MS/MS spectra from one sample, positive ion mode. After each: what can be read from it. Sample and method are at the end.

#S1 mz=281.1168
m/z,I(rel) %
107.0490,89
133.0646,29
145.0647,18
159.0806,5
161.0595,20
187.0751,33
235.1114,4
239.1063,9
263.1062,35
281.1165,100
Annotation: Composition C18H17O3+; not identified further. Confidence 1.00. tR 3.3 min.
Peak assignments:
107.0490 C7H7O+ loss of C11H10O2
133.0646 C9H9O+ loss of C9H8O2
145.0647 C10H9O+ loss of C8H8O2
159.0806 C11H11O+ loss of C7H6O2
161.0595 C10H9O2+ loss of C8H8O
187.0751 C12H11O2+ loss of C6H6O
235.1114 C17H15O+ loss of CH2O2
239.1063 C16H15O2+ loss of C2H2O
263.1062 C18H15O2+ loss of H2O
281.1165 C18H17O3+ precursor

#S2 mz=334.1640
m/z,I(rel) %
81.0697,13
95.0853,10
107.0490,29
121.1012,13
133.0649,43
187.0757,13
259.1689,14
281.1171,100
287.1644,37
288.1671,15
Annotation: Likely formula C18H20O5 ([M+NH4]+, ion C18H24NO5+). Confidence 0.94. tR 3.3 min.
Ranked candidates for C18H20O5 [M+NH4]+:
O=C(O)C(Cc1cccc(O)c1)C(CO)Cc1cccc(O)c1 (in silico) (0.20)
not listed (0.80)
Peak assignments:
81.0697 C6H9+
95.0853 C7H11+
107.0490 C7H7O+
121.1012 C9H13+
133.0649 C9H9O+
187.0757 C12H11O2+ loss of C6H13NO3
259.1689 C17H23O2+ loss of CHNO3
281.1171 C18H17O3+ loss of 2 H2O + NH3

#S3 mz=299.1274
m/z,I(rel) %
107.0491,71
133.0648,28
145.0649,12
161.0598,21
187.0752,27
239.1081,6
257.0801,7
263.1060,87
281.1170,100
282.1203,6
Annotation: C18H18O4, seen as [M+H]+. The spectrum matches Enterolactone, O=C1OCC(Cc2cccc(O)c2)C1Cc1cccc(O)c1 (MSI level 2). Class: Lignans, neolignans and related compounds > Furanoid lignans. tR 3.3 min.
Peak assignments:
107.0491 C7H7O+ loss of C11H12O3
133.0648 C9H9O+ loss of C9H10O3
145.0649 C10H9O+ loss of C8H10O3
161.0598 C10H9O2+ loss of C8H10O2
187.0752 C12H11O2+ loss of C6H8O2
263.1060 C18H15O2+ loss of 2 H2O
281.1170 C18H17O3+ loss of H2O

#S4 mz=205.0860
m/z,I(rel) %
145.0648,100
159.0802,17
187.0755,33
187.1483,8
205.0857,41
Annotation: Composition C12H13O3+; not identified further. Confidence 1.00. tR 3.3 min.
Peak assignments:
145.0648 C10H9O+ loss of C2H4O2
159.0802 C11H11O+ loss of CH2O2
187.0755 C12H11O2+ loss of H2O
205.0857 C12H13O3+ precursor

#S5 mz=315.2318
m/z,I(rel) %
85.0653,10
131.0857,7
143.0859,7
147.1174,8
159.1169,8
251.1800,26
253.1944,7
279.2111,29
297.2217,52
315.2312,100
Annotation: Composition C21H31O2+; not identified further. Class: Steroids and steroid derivatives. Confidence 1.00. tR 3.3 min.
Peak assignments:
85.0653 C5H9O+
131.0857 C10H11+ loss of C11H20O2
143.0859 C11H11+ loss of C10H20O2
147.1174 C11H15+ loss of C10H16O2
159.1169 C12H15+ loss of C9H16O2
251.1800 C19H23+ loss of C2H8O2
253.1944 C19H25+ loss of C2H6O2
279.2111 C21H27+ loss of 2 H2O
297.2217 C21H29O+ loss of H2O
315.2312 C21H31O2+ precursor

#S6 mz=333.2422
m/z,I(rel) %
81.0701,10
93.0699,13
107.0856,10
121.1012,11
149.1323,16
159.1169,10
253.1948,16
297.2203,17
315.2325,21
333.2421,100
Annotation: Composition C21H33O3+; not identified further. Class: Steroids and steroid derivatives. Confidence 1.00. tR 3.3 min.
Peak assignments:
81.0701 C6H9+
93.0699 C7H9+
107.0856 C8H11+
121.1012 C9H13+
149.1323 C11H17+ loss of C10H16O3
159.1169 C12H15+ loss of C9H18O3
253.1948 C19H25+ loss of C2H8O3
297.2203 C21H29O+ loss of 2 H2O
315.2325 C21H31O2+ loss of H2O
333.2421 C21H33O3+ precursor

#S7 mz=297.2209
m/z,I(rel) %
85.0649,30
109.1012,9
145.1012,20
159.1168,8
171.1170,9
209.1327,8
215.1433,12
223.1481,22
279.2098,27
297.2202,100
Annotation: Composition C21H29O+; not identified further. Confidence 0.99. tR 3.3 min.
Peak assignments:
85.0649 C5H9O+
109.1012 C8H13+ loss of C13H16O
145.1012 C11H13+ loss of C10H16O
159.1168 C12H15+ loss of C9H14O
171.1170 C13H15+ loss of C8H14O
209.1327 C16H17+ loss of C5H12O
215.1433 C15H19O+ loss of C6H10
223.1481 C17H19+ loss of C4H10O
279.2098 C21H27+ loss of H2O
297.2202 C21H29O+ precursor

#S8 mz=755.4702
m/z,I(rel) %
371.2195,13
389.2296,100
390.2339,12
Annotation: Composition C42H68NaO10+; not identified further. Class: Fatty Acyls. Confidence 0.95. tR 3.3 min.
Peak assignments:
371.2195 C21H32NaO4+
389.2296 C21H34NaO5+

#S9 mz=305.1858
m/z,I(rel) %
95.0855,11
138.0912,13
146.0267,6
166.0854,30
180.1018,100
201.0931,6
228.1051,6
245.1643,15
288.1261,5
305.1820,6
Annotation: Composition C17H25N2O3+; not identified further. Confidence 0.98. tR 3.3 min.
Peak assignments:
95.0855 C7H11+
138.0912 C8H12NO+ loss of C9H13NO2
166.0854 C9H12NO2+ loss of C8H13NO
180.1018 C10H14NO2+ loss of C7H11NO
245.1643 C15H21N2O+ loss of C2H4O2

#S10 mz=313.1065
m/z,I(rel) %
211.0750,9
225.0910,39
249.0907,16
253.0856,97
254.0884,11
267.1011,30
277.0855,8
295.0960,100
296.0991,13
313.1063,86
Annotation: Likely formula C18H16O5 ([M+H]+, ion C18H17O5+). Confidence 0.90. tR 3.4 min.
Peak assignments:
211.0750 C14H11O2+ loss of C4H6O3
225.0910 C15H13O2+ loss of C3H4O3
249.0907 C17H13O2+ loss of CH2O2 + H2O
253.0856 C16H13O3+ loss of C2H4O2
267.1011 C17H15O3+ loss of CH2O2
277.0855 C18H13O3+ loss of 2 H2O
295.0960 C18H15O4+ loss of H2O
313.1063 C18H17O5+ precursor

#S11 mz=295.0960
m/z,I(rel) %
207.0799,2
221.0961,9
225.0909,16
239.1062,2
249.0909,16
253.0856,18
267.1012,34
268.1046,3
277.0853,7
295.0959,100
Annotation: Composition C18H15O4+; not identified further. Confidence 1.00. tR 3.4 min.
Peak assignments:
207.0799 C15H11O+ loss of C3H4O3
221.0961 C16H13O+ loss of C2H2O3
225.0909 C15H13O2+ loss of C3H2O2
239.1062 C16H15O2+ loss of C2O2
249.0909 C17H13O2+ loss of CH2O2
253.0856 C16H13O3+ loss of C2H2O
267.1012 C17H15O3+ loss of CO
277.0853 C18H13O3+ loss of H2O
295.0959 C18H15O4+ precursor

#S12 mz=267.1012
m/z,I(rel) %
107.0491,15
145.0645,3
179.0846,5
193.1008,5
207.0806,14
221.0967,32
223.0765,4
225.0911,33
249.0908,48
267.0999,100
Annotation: Composition C17H15O3+; not identified further. Confidence 1.00. tR 3.4 min.
Peak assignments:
107.0491 C7H7O+ loss of C10H8O2
145.0645 C10H9O+ loss of C7H6O2
179.0846 C14H11+ loss of C3H4O3
193.1008 C15H13+ loss of C2H2O3
207.0806 C15H11O+ loss of C2H4O2
221.0967 C16H13O+ loss of CH2O2
225.0911 C15H13O2+ loss of C2H2O
249.0908 C17H13O2+ loss of H2O
267.0999 C17H15O3+ precursor

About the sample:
Organism or sample type: Rattus
MS platform: Q Exactive
Preparation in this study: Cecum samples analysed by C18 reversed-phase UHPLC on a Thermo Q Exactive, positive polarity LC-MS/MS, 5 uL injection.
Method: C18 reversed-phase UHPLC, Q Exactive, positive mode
Material: cecum
Study: SEED - Rat Cecum
Repository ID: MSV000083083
